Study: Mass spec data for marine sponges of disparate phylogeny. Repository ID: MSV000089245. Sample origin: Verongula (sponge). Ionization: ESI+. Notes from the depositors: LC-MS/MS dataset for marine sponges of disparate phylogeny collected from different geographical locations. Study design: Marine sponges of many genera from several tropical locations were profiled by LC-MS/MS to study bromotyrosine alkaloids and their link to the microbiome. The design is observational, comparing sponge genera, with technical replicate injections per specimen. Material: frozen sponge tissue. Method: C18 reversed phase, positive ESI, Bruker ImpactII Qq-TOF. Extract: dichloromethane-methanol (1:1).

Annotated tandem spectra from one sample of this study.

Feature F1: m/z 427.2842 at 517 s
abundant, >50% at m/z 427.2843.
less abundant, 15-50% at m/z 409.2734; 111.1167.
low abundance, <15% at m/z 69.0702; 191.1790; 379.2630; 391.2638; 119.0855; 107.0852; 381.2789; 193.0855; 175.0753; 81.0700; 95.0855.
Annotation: The ion is C27H39O4+. Estimated probability 1.00.
Assigned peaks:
  427.2843: C27H39O4+ (precursor)
  409.2734: C27H37O3+ (H2O lost)
  391.2638: C27H35O2+ (2 H2O lost)
  381.2789: C26H37O2+ (CH2O2 lost)
  379.2630: C26H35O2+ (CH4O2 lost)
  193.0855: C11H13O3+
  191.1790: C14H23+
  175.0753: C11H11O2+
  119.0855: C9H11+
  111.1167: C8H15+
  107.0852: C8H11+
  95.0855: C7H11+
  81.0700: C6H9+
  69.0702: C5H9+

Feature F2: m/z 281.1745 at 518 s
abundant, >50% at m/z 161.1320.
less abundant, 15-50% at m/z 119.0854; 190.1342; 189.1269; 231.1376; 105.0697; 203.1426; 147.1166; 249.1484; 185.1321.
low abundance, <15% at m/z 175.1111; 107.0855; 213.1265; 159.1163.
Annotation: Likely formula C16H24O4 ([M+H]+, ion C16H25O4+). Estimated probability 0.95.
Assigned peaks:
  249.1484: C15H21O3+ (CH4O lost)
  231.1376: C15H19O2+ (CH6O2 lost)
  213.1265: C15H17O+ (CH8O3 lost)
  203.1426: C14H19O+ (C2H6O3 lost)
  190.1342: C13H18O+•
  189.1269: C13H17O+ (C3H8O3 lost)
  185.1321: C14H17+ (C2H8O4 lost)
  175.1111: C12H15O+ (C4H10O3 lost)
  161.1320: C12H17+ (C4H8O4 lost)
  159.1163: C12H15+ (C4H10O4 lost)
  147.1166: C11H15+ (C5H10O4 lost)
  119.0854: C9H11+ (C7H14O4 lost)
  107.0855: C8H11+ (C8H14O4 lost)
  105.0697: C8H9+ (C8H16O4 lost)

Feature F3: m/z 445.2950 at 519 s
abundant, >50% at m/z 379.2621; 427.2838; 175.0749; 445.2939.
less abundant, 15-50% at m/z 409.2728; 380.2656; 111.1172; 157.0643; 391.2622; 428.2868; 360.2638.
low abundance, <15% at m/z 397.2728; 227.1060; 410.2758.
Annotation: The ion is C27H41O5+. Estimated probability 1.00.
Assigned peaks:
  445.2939: C27H41O5+ (precursor)
  427.2838: C27H39O4+ (H2O lost)
  409.2728: C27H37O3+ (2 H2O lost)
  397.2728: C26H37O3+ (CH4O2 lost)
  391.2622: C27H35O2+ (3 H2O lost)
  379.2621: C26H35O2+ (CH6O3 lost)
  227.1060: C15H15O2+
  175.0749: C11H11O2+
  157.0643: C11H9O+
  111.1172: C8H15+

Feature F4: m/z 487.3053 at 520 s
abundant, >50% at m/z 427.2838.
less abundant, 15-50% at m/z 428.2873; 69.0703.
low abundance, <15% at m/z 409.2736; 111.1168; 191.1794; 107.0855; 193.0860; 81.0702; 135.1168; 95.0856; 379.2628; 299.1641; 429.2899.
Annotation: The ion is C29H43O6+. Estimated probability 0.98.
Assigned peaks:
  427.2838: C27H39O4+ (C2H4O2 lost)
  409.2736: C27H37O3+ (C2H6O3 lost)
  379.2628: C26H35O2+ (C3H8O4 lost)
  299.1641: C19H23O3+ (C10H20O3 lost)
  193.0860: C11H13O3+
  191.1794: C14H23+
  135.1168: C10H15+
  111.1168: C8H15+
  107.0855: C8H11+
  95.0856: C7H11+
  81.0702: C6H9+
  69.0703: C5H9+

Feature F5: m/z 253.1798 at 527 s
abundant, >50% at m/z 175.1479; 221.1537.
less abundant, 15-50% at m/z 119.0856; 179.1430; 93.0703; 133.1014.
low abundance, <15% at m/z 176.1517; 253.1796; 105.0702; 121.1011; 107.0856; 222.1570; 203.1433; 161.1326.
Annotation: Likely formula C15H24O3 ([M+H]+, ion C15H25O3+). Estimated probability 0.84.
Assigned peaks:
  253.1796: C15H25O3+ (precursor)
  221.1537: C14H21O2+ (CH4O lost)
  203.1433: C14H19O+ (CH6O2 lost)
  179.1430: C12H19O+ (C3H6O2 lost)
  175.1479: C13H19+ (C2H6O3 lost)
  161.1326: C12H17+ (C3H8O3 lost)
  133.1014: C10H13+ (C5H12O3 lost)
  121.1011: C9H13+ (C6H12O3 lost)
  119.0856: C9H11+ (C6H14O3 lost)
  107.0856: C8H11+ (C7H14O3 lost)
  105.0702: C8H9+ (C7H16O3 lost)
  93.0703: C7H9+ (C8H16O3 lost)

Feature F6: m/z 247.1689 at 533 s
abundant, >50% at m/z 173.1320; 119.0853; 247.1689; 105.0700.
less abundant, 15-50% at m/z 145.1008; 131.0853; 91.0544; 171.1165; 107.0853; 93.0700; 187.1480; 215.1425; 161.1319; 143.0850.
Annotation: The ion is C16H23O2+. Estimated probability 1.00.
Assigned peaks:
  247.1689: C16H23O2+ (precursor)
  215.1425: C15H19O+ (CH4O lost)
  187.1480: C14H19+ (C2H4O2 lost)
  173.1320: C13H17+ (C3H6O2 lost)
  171.1165: C13H15+ (C3H8O2 lost)
  161.1319: C12H17+ (C4H6O2 lost)
  145.1008: C11H13+ (C5H10O2 lost)
  143.0850: C11H11+ (C5H12O2 lost)
  131.0853: C10H11+ (C6H12O2 lost)
  119.0853: C9H11+ (C7H12O2 lost)
  107.0853: C8H11+ (C8H12O2 lost)
  105.0700: C8H9+ (C8H14O2 lost)
  93.0700: C7H9+ (C9H14O2 lost)
  91.0544: C7H7+ (C9H16O2 lost)

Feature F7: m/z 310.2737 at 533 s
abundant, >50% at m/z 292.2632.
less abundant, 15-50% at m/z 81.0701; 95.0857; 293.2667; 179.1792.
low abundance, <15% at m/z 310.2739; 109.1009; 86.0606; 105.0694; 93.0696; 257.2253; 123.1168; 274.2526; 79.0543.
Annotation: The ion is C19H36NO2+. Estimated probability 1.00.
Assigned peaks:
  310.2739: C19H36NO2+ (precursor)
  292.2632: C19H34NO+ (H2O lost)
  274.2526: C19H32N+ (2 H2O lost)
  257.2253: C19H29+ (2 H2O + NH3 lost)
  179.1792: C13H23+ (C6H13NO2 lost)
  123.1168: C9H15+ (C10H21NO2 lost)
  109.1009: C8H13+
  105.0694: C8H9+
  95.0857: C7H11+
  93.0696: C7H9+
  86.0606: C4H8NO+
  81.0701: C6H9+
  79.0543: C6H7+

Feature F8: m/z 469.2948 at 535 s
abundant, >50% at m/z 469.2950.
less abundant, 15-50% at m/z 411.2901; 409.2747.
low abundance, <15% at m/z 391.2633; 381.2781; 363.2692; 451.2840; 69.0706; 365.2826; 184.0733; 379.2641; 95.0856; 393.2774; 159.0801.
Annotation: Level 4: C29H41O5+.
Assigned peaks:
  469.2950: C29H41O5+ (precursor)
  451.2840: C29H39O4+ (H2O lost)
  411.2901: C27H39O3+ (C2H2O2 lost)
  409.2747: C27H37O3+ (C2H4O2 lost)
  393.2774: C27H37O2+ (C2H4O3 lost)
  391.2633: C27H35O2+ (C2H6O3 lost)
  381.2781: C26H37O2+ (C3H4O3 lost)
  379.2641: C26H35O2+ (C3H6O3 lost)
  365.2826: C26H37O+ (C3H4O4 lost)
  363.2692: C26H35O+ (C3H6O4 lost)
  184.0733: C9H12O4+•
  159.0801: C11H11O+
  95.0856: C7H11+
  69.0706: C5H9+

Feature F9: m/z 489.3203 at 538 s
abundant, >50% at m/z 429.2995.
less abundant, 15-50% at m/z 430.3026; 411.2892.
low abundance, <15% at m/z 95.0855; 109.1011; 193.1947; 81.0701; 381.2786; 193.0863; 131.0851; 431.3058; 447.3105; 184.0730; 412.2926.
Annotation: The ion is C29H45O6+. Estimated probability 0.96.
Assigned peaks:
  447.3105: C27H43O5+ (C2H2O lost)
  429.2995: C27H41O4+ (C2H4O2 lost)
  411.2892: C27H39O3+ (C2H6O3 lost)
  381.2786: C26H37O2+ (C3H8O4 lost)
  193.1947: C14H25+
  193.0863: C11H13O3+
  131.0851: C10H11+
  109.1011: C8H13+
  95.0855: C7H11+
  81.0701: C6H9+

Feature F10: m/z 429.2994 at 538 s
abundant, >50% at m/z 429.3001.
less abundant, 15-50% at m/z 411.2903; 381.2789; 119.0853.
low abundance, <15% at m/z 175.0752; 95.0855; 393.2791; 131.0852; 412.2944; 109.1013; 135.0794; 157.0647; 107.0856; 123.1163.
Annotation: The ion is C27H41O4+. Estimated probability 1.00. May be an in-source fragment of F9.
Assigned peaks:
  429.3001: C27H41O4+ (precursor)
  411.2903: C27H39O3+ (H2O lost)
  393.2791: C27H37O2+ (2 H2O lost)
  381.2789: C26H37O2+ (CH4O2 lost)
  175.0752: C11H11O2+
  157.0647: C11H9O+
  131.0852: C10H11+
  123.1163: C9H15+
  119.0853: C9H11+
  109.1013: C8H13+
  107.0856: C8H11+
  95.0855: C7H11+

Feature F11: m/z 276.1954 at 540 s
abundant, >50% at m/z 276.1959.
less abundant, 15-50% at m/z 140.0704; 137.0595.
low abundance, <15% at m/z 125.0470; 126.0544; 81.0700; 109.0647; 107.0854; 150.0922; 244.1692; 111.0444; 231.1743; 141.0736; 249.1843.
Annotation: The ion is C17H26NO2+. Estimated probability 0.98.
Assigned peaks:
  276.1959: C17H26NO2+ (precursor)
  249.1843: C16H25O2+ (HCN lost)
  244.1692: C16H22NO+ (CH4O lost)
  231.1743: C16H23O+ (CH3NO lost)
  150.0922: C9H12NO+ (C8H14O lost)
  140.0704: C7H10NO2+ (C10H16 lost)
  137.0595: C8H9O2+ (C9H17N lost)
  126.0544: C6H8NO2+ (C11H18 lost)
  125.0470: C6H7NO2+•
  111.0444: C6H7O2+ (C11H19N lost)
  109.0647: C7H9O+ (C10H17NO lost)
  107.0854: C8H11+ (C9H15NO2 lost)
  81.0700: C6H9+ (C11H17NO2 lost)

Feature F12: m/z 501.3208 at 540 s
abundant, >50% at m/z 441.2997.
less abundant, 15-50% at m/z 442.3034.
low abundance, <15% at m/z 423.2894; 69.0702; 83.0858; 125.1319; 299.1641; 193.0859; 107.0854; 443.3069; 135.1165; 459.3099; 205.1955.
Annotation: The ion is C30H45O6+. Estimated probability 1.00.
Assigned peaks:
  459.3099: C28H43O5+ (C2H2O lost)
  441.2997: C28H41O4+ (C2H4O2 lost)
  423.2894: C28H39O3+ (C2H6O3 lost)
  299.1641: C19H23O3+
  205.1955: C15H25+
  193.0859: C11H13O3+
  135.1165: C10H15+
  125.1319: C9H17+
  107.0854: C8H11+
  83.0858: C6H11+
  69.0702: C5H9+
